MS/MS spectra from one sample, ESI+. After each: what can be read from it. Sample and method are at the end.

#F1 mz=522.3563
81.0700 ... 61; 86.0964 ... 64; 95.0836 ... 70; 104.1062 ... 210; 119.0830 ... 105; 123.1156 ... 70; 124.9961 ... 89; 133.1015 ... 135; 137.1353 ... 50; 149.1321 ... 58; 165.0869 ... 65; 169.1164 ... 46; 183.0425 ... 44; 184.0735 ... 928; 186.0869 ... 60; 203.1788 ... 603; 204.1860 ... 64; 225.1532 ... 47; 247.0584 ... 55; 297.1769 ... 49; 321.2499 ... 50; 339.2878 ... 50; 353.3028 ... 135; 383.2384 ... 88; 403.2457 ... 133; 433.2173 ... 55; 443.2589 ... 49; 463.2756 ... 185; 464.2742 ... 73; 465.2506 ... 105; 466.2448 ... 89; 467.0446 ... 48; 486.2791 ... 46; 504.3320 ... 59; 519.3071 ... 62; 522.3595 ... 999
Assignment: Level 3: LPC 18:1 | C26H52NO7P | [M+H]+. The chain is known only by its carbons and double bonds. Retention time: 6.0 min.
Fragment ions: 81.0700 C6H9+ | 86.0964 C5H12N+ | 104.1062 C5H14NO+ | 123.1156 C9H15+ | 133.1015 C10H13+ | 149.1321 C11H17+ | 184.0735 C5H15NO4P+ | 203.1788 C15H23+ | 339.2878 C21H39O3+ | 522.3595 C26H53NO7P+ (precursor)

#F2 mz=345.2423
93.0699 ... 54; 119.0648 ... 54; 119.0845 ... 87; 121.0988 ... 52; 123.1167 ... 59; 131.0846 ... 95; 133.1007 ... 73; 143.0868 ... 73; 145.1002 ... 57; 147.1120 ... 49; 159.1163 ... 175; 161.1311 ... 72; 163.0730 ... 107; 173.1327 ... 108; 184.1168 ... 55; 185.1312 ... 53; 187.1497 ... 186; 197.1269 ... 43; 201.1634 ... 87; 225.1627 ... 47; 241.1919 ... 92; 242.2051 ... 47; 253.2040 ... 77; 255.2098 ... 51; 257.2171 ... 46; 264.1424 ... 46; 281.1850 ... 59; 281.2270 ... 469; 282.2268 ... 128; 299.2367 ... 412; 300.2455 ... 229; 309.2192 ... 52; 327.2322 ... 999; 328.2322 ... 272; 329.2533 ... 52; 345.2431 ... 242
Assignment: Ion formula C22H33O3+; adduct and structure open. Confidence 1.00. Retention time: 6.0 min.
Fragment ions: 93.0699 C7H9+ | 119.0845 C9H11+ | 123.1167 C9H15+ | 131.0846 C10H11+ | 133.1007 C10H13+ | 145.1002 C11H13+ | 159.1163 C12H15+ | 173.1327 C13H17+ | 185.1312 C14H17+ | 201.1634 C15H21+ | 225.1627 C17H21+ | 255.2098 C19H27+ (C3H6O3 lost) | 281.2270 C21H29+ (CH2O2 + H2O lost) | 299.2367 C21H31O+ (CH2O2 lost) | 327.2322 C22H31O2+ (H2O lost) | 345.2431 C22H33O3+ (precursor)

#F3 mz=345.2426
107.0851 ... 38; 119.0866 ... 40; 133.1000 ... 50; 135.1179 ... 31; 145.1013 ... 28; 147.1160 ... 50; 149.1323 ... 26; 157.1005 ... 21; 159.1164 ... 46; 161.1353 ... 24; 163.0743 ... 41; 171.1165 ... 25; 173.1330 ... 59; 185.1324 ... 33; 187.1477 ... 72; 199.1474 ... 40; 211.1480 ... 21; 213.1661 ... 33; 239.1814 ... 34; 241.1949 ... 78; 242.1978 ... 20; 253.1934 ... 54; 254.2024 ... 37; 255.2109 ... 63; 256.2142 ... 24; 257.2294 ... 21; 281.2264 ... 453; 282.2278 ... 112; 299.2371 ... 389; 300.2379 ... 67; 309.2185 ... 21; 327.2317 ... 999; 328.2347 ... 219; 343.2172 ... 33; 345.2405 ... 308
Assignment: Ion formula C22H33O3+; adduct and structure open. Confidence 1.00. Retention time: 6.0 min.
Fragment ions: 133.1000 C10H13+ | 147.1160 C11H15+ | 159.1164 C12H15+ | 163.0743 C10H11O2+ | 173.1330 C13H17+ | 187.1477 C14H19+ | 199.1474 C15H19+ | 241.1949 C18H25+ | 255.2109 C19H27+ (C3H6O3 lost) | 281.2264 C21H29+ (CH2O2 + H2O lost) | 299.2371 C21H31O+ (CH2O2 lost) | 327.2317 C22H31O2+ (H2O lost) | 345.2405 C22H33O3+ (precursor)

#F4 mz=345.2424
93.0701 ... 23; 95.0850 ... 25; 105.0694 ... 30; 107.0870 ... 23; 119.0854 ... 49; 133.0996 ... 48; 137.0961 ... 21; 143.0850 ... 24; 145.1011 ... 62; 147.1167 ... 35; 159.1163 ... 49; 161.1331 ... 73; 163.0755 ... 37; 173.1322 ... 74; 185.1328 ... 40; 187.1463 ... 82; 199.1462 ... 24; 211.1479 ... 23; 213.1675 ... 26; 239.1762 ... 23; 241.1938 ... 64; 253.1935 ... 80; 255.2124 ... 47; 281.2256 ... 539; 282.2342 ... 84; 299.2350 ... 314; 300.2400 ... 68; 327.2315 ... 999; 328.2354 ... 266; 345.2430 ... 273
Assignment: Ion formula C22H33O3+; adduct and structure open. Confidence 1.00. Retention time: 6.1 min.
Fragment ions: 119.0854 C9H11+ | 145.1011 C11H13+ | 159.1163 C12H15+ | 161.1331 C12H17+ | 173.1322 C13H17+ | 185.1328 C14H17+ | 241.1938 C18H25+ | 281.2256 C21H29+ (CH2O2 + H2O lost) | 327.2315 C22H31O2+ (H2O lost) | 345.2430 C22H33O3+ (precursor)

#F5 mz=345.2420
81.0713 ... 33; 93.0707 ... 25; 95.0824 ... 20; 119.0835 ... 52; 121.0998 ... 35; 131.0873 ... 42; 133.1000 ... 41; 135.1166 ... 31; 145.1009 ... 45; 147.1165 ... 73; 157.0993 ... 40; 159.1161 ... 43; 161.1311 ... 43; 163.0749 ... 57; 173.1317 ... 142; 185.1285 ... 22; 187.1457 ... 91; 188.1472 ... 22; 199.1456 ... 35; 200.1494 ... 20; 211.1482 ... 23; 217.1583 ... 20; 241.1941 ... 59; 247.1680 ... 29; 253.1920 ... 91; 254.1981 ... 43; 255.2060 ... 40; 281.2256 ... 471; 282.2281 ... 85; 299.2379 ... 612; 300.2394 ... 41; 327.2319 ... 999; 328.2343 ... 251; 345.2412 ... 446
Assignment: Ion formula C22H33O3+; adduct and structure open. Confidence 1.00. Retention time: 6.1 min.
Fragment ions: 133.1000 C10H13+ | 145.1009 C11H13+ | 147.1165 C11H15+ | 159.1161 C12H15+ | 163.0749 C10H11O2+ | 173.1317 C13H17+ | 241.1941 C18H25+ | 281.2256 C21H29+ (CH2O2 + H2O lost) | 327.2319 C22H31O2+ (H2O lost) | 345.2412 C22H33O3+ (precursor)

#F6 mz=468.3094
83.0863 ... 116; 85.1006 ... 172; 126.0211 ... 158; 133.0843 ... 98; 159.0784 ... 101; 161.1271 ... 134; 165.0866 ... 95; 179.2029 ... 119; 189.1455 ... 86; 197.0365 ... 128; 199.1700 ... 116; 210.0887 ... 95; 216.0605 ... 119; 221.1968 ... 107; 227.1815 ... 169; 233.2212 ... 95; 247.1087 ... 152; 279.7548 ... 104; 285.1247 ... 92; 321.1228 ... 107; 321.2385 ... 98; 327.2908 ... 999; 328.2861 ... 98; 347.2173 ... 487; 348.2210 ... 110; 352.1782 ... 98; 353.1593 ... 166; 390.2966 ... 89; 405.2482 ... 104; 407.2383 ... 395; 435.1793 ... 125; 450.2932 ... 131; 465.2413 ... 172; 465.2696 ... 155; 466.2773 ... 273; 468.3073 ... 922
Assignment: Level 3: LPE 17:0 | C22H46NO7P | [M+H]+. The spectrum gives chain length, not branching or attachment site. Retention time: 6.1 min.
Fragment ions: 83.0863 C6H11+ | 85.1006 C6H13+ | 197.0365 C9H10O3P+ | 210.0887 C7H17NO4P+ | 247.1087 C11H20O4P+ | 468.3073 C22H47NO7P+ (precursor)

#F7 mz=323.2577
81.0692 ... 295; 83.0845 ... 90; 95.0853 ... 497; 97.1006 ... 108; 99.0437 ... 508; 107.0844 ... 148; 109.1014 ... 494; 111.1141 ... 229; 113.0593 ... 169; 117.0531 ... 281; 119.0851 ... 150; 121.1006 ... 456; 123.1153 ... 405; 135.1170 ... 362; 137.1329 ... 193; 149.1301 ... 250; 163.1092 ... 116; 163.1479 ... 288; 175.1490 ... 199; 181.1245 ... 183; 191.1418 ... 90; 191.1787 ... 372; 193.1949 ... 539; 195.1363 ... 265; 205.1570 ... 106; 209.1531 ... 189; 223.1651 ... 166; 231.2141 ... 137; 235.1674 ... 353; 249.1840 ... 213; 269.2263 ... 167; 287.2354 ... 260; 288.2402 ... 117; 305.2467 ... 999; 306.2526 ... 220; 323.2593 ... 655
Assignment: Ion formula C20H35O3+; adduct and structure open. Confidence 1.00. Retention time: 6.3 min.
Fragment ions: 81.0692 C6H9+ | 83.0845 C6H11+ | 95.0853 C7H11+ | 97.1006 C7H13+ | 99.0437 C5H7O2+ | 107.0844 C8H11+ | 109.1014 C8H13+ | 113.0593 C6H9O2+ | 119.0851 C9H11+ | 121.1006 C9H13+ | 135.1170 C10H15+ | 137.1329 C10H17+ | 163.1479 C12H19+ | 191.1418 C13H19O+ | 191.1787 C14H23+ | 193.1949 C14H25+ | 209.1531 C13H21O2+ | 249.1840 C16H25O2+ (C4H10O lost) | 269.2263 C20H29+ (3 H2O lost) | 287.2354 C20H31O+ (2 H2O lost) | 305.2467 C20H33O2+ (H2O lost) | 323.2593 C20H35O3+ (precursor)

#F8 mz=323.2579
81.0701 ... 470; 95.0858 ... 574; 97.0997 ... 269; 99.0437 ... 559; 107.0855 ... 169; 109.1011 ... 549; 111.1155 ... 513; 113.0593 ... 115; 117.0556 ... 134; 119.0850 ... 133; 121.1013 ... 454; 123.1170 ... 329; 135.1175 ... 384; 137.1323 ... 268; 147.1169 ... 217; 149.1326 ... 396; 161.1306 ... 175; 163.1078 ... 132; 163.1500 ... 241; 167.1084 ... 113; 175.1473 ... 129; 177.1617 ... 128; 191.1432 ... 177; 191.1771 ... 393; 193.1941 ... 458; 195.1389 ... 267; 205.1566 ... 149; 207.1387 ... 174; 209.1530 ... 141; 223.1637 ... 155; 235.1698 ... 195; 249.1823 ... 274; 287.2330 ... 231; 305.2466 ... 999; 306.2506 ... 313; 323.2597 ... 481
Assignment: Ion formula C20H35O3+; adduct and structure open. Confidence 1.00. Retention time: 6.4 min.
Fragment ions: 81.0701 C6H9+ | 95.0858 C7H11+ | 99.0437 C5H7O2+ | 107.0855 C8H11+ | 109.1011 C8H13+ | 113.0593 C6H9O2+ | 119.0850 C9H11+ | 121.1013 C9H13+ | 123.1170 C9H15+ | 135.1175 C10H15+ | 137.1323 C10H17+ | 147.1169 C11H15+ | 149.1326 C11H17+ | 175.1473 C13H19+ | 191.1432 C13H19O+ | 193.1941 C14H25+ | 209.1530 C13H21O2+ | 235.1698 C15H23O2+ (C5H12O lost) | 305.2466 C20H33O2+ (H2O lost) | 323.2597 C20H35O3+ (precursor)

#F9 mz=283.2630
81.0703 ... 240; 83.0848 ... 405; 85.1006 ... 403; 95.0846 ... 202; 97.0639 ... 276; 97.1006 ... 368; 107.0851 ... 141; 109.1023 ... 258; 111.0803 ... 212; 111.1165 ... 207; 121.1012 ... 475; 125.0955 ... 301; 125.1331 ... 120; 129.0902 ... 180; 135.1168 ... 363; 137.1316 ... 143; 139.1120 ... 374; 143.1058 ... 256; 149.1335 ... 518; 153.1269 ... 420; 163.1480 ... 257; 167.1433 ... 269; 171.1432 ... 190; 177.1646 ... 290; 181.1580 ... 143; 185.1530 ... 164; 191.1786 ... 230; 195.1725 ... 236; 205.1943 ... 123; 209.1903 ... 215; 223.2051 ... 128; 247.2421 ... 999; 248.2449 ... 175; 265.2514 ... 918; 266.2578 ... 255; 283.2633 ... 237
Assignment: Ion formula C18H35O2+; adduct and structure open. Confidence 1.00. Retention time: 6.4 min.
Fragment ions: 81.0703 C6H9+ | 83.0848 C6H11+ | 85.1006 C6H13+ | 95.0846 C7H11+ | 97.0639 C6H9O+ | 97.1006 C7H13+ | 107.0851 C8H11+ | 111.0803 C7H11O+ | 111.1165 C8H15+ | 121.1012 C9H13+ | 125.0955 C8H13O+ | 125.1331 C9H17+ | 129.0902 C7H13O2+ | 135.1168 C10H15+ | 137.1316 C10H17+ | 139.1120 C9H15O+ | 143.1058 C8H15O2+ | 153.1269 C10H17O+ | 167.1433 C11H19O+ | 181.1580 C12H21O+ | 185.1530 C11H21O2+ (C7H14 lost) | 205.1943 C15H25+ (C3H10O2 lost) | 209.1903 C14H25O+ (C4H10O lost) | 223.2051 C15H27O+ (C3H8O lost) | 247.2421 C18H31+ (2 H2O lost) | 265.2514 C18H33O+ (H2O lost) | 283.2633 C18H35O2+ (precursor)

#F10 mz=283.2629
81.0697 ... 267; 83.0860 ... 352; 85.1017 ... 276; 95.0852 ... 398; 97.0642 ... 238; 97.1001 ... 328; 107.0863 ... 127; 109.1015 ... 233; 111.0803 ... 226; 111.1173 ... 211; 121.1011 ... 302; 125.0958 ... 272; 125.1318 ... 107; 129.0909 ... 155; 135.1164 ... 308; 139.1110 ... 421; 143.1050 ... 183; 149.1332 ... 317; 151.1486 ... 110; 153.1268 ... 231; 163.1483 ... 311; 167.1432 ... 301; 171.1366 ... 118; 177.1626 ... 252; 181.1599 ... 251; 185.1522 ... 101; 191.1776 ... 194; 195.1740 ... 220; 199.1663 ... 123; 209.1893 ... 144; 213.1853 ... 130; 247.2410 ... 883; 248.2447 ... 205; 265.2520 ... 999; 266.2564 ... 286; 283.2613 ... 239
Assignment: Ion formula C18H35O2+; adduct and structure open. Confidence 1.00. Retention time: 6.4 min.
Fragment ions: 81.0697 C6H9+ | 83.0860 C6H11+ | 85.1017 C6H13+ | 95.0852 C7H11+ | 97.0642 C6H9O+ | 97.1001 C7H13+ | 107.0863 C8H11+ | 109.1015 C8H13+ | 111.0803 C7H11O+ | 111.1173 C8H15+ | 121.1011 C9H13+ | 125.0958 C8H13O+ | 125.1318 C9H17+ | 129.0909 C7H13O2+ | 135.1164 C10H15+ | 139.1110 C9H15O+ | 151.1486 C11H19+ | 153.1268 C10H17O+ | 167.1432 C11H19O+ | 195.1740 C13H23O+ (C5H12O lost) | 209.1893 C14H25O+ (C4H10O lost) | 213.1853 C13H25O2+ (C5H10 lost) | 247.2410 C18H31+ (2 H2O lost) | 265.2520 C18H33O+ (H2O lost) | 283.2613 C18H35O2+ (precursor)

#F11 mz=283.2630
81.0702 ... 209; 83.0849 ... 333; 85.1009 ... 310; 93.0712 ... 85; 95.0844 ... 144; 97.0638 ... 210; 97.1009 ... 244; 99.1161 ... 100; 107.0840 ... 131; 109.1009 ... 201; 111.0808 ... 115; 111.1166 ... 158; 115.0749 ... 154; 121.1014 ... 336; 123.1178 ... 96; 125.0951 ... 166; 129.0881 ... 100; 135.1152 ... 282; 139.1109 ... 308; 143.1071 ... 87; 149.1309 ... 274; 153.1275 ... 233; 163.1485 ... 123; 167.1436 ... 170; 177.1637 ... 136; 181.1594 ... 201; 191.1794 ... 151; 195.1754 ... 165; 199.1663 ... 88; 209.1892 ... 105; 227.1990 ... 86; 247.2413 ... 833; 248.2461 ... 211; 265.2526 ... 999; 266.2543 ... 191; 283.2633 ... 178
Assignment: Ion formula C18H35O2+; adduct and structure open. Confidence 1.00. Retention time: 6.5 min.
Fragment ions: 81.0702 C6H9+ | 83.0849 C6H11+ | 85.1009 C6H13+ | 95.0844 C7H11+ | 97.0638 C6H9O+ | 97.1009 C7H13+ | 99.1161 C7H15+ | 109.1009 C8H13+ | 111.0808 C7H11O+ | 111.1166 C8H15+ | 115.0749 C6H11O2+ | 121.1014 C9H13+ | 125.0951 C8H13O+ | 139.1109 C9H15O+ | 143.1071 C8H15O2+ | 153.1275 C10H17O+ | 167.1436 C11H19O+ | 181.1594 C12H21O+ | 209.1892 C14H25O+ (C4H10O lost) | 247.2413 C18H31+ (2 H2O lost) | 265.2526 C18H33O+ (H2O lost) | 283.2633 C18H35O2+ (precursor)

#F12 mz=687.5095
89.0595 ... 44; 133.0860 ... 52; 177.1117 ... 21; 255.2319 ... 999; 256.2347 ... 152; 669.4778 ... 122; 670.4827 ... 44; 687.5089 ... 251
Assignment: No annotation. Retention time: 6.9 min.

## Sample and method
Organism or sample type: Homo sapiens
Acquired on: maXis impact HD
Preparation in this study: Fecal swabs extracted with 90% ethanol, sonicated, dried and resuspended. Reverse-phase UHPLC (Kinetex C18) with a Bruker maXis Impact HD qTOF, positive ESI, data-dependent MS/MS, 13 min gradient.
Extract: 90% ethanol-water
Material: stool (fecal swab)
Method: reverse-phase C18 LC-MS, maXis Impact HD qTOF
Dataset: American Gut Phase 1 - Metabolomics
